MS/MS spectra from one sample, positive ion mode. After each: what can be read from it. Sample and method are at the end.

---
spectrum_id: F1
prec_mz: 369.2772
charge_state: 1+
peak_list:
  69.0704: 796  # C5H9+
  81.0703: 743  # C6H9+
  95.0858: 881  # C7H11+
  107.0856: 630  # C8H11+
  109.1013: 999  # C8H13+
  145.1008: 783  # C11H13+
  157.1008: 485  # C12H13+
  159.1165: 547  # C12H15+
  171.1163: 517  # C13H15+
  199.1114: 500  # C14H15O+
  213.1269: 503  # C15H17O+
  239.1423: 551  # C17H19O+
  351.2675: 511  # C25H35O+ loss of H2O
  369.2776: 720  # C25H37O2+ (precursor)
ID: The ion is C25H37O2+. Retention 639 s.

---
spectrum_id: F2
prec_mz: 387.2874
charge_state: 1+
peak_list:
  69.0704: 599  # C5H9+
  81.0703: 665  # C6H9+
  95.0857: 821  # C7H11+
  107.0855: 509  # C8H11+
  109.1012: 866  # C8H13+
  119.0855: 334  # C9H11+
  121.1013: 380  # C9H13+
  145.1008: 340  # C11H13+
  147.0801: 400  # C10H11O+
  159.1166: 432  # C12H15+
  177.0903: 999  # C11H13O2+
  239.1424: 445
  351.2660: 449  # C25H35O+ loss of 2 H2O
  369.2756: 430
ID: The ion is C25H39O3+. Retention 631 s.
Structure candidates for C25H38O3 [M+H]+, most likely first: 6-epi-ophiobolin C, CC(C)=CCCC(C)C1CCC2(C)CC3C(C(=O)CC3(C)O)C(C=O)=CCC12: 0.20; other: 0.80

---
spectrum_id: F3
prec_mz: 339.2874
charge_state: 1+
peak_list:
  55.0549: 368  # C4H7+
  67.0548: 581  # C5H7+
  69.0704: 998  # C5H9+
  79.0548: 269  # C6H7+
  81.0702: 852  # C6H9+
  83.0859: 826  # C6H11+
  93.0700: 385  # C7H9+
  95.0857: 999  # C7H11+
  97.1014: 617  # C7H13+
  107.0855: 310  # C8H11+
  109.1012: 594  # C8H13+
  121.1010: 618  # C9H13+
  135.1165: 537  # C10H15+
  339.2877: 856  # C21H39O3+ (precursor)
ID: The ion is C21H39O3+. Likely class: Glycerolipids. Retention 672 s.

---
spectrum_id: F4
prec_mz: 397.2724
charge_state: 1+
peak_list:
  95.0858: 49  # C7H11+
  109.1013: 67  # C8H13+
  119.0853: 50  # C9H11+
  123.1167: 53  # C9H15+
  133.1009: 48  # C10H13+
  135.1165: 68  # C10H15+
  139.0386: 999  # C7H7O3+
  149.1321: 77  # C11H17+
  163.1474: 50  # C12H19+
  189.1635: 80  # C14H21+
  203.1787: 107  # C15H23+
  207.1008: 104  # C12H15O3+
  259.2411: 191  # C19H31+
  397.2729: 68  # C26H37O3+ (precursor)
ID: The ion is C26H37O3+. Retention 655 s.

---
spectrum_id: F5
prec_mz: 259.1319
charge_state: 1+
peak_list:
  63.9245: 44
  95.0852: 50  # C7H11+
  107.0854: 317  # C8H11+
  121.1010: 292  # C9H13+
  133.1011: 70  # C10H13+
  139.0385: 423  # C7H7O3+
  149.1320: 58
  153.0540: 233  # C8H9O3+
  175.1119: 264  # C12H15O+ loss of C4H4O2
  201.0915: 76  # C13H13O2+ loss of C3H6O
  205.8132: 62
  217.0858: 208  # C13H13O3+ loss of C3H6
  249.7732: 54
  259.1322: 999  # C16H19O3+ (precursor)
ID: The ion is C16H19O3+. Retention 667 s.

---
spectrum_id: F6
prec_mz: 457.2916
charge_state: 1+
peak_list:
  95.0857: 52  # C7H11+
  109.1012: 42  # C8H13+
  135.1165: 51  # C10H15+
  139.0385: 999  # C7H7O3+
  140.0418: 65
  149.1320: 82  # C11H17+
  163.1475: 86  # C12H19+
  175.1474: 50  # C13H19+
  189.1632: 48  # C14H21+
  203.1788: 84  # C15H23+
  207.1009: 168  # C12H15O3+
  259.2411: 620  # C19H31+
  260.2445: 101
  397.2724: 94  # C26H37O3+ loss of C2H4O2
ID: Best ion formula, uncertain: C28H41O5+. Retention 652 s.

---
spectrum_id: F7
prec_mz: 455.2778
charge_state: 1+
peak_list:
  95.0859: 145  # C7H11+
  107.0855: 147  # C8H11+
  109.1012: 179  # C8H13+
  121.0646: 133  # C8H9O+
  121.1011: 201  # C9H13+
  133.1008: 225  # C10H13+
  135.1165: 250  # C10H15+
  139.0386: 999  # C7H7O3+
  153.0541: 125  # C8H9O3+
  179.0702: 150  # C10H11O3+
  205.0853: 337  # C12H13O3+
  217.0857: 161  # C13H13O3+
  259.1322: 229  # C16H19O3+
  271.1320: 266  # C17H19O3+
ID: The ion is C28H39O5+. Retention 689 s.

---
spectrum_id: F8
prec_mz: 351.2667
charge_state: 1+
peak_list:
  95.0858: 168  # C7H11+
  109.1012: 158  # C8H13+
  119.0851: 120  # C9H11+
  131.0854: 122  # C10H11+
  145.1006: 183  # C11H13+
  157.1006: 116  # C12H13+
  159.1160: 120  # C12H15+
  185.1322: 117  # C14H17+
  239.1426: 192  # C17H19O+
  241.1588: 127  # C17H21O+
  267.1736: 167  # C19H23O+ loss of C6H12
  295.2042: 178  # C21H27O+ loss of C4H8
  333.2557: 205  # C25H33+ loss of H2O
  351.2663: 999  # C25H35O+ (precursor)
ID: The ion is C25H35O+. Likely class: Prenol lipids. Retention 639 s.

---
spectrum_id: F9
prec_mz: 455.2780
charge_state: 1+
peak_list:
  95.0858: 164  # C7H11+
  107.0857: 174  # C8H11+
  109.1012: 175  # C8H13+
  121.0647: 150  # C8H9O+
  121.1011: 208  # C9H13+
  133.1009: 228  # C10H13+
  135.1166: 276  # C10H15+
  139.0386: 999  # C7H7O3+
  153.0542: 152  # C8H9O3+
  179.0699: 199  # C10H11O3+
  205.0854: 390  # C12H13O3+
  217.0855: 155  # C13H13O3+
  259.1321: 240  # C16H19O3+
  271.1322: 338  # C17H19O3+
ID: The ion is C28H39O5+. Retention 668 s.

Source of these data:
Organisms in the study include: Bacteria, Fungi
Instrument: Q Exactive Plus
Material: building material coupon swab
Setting: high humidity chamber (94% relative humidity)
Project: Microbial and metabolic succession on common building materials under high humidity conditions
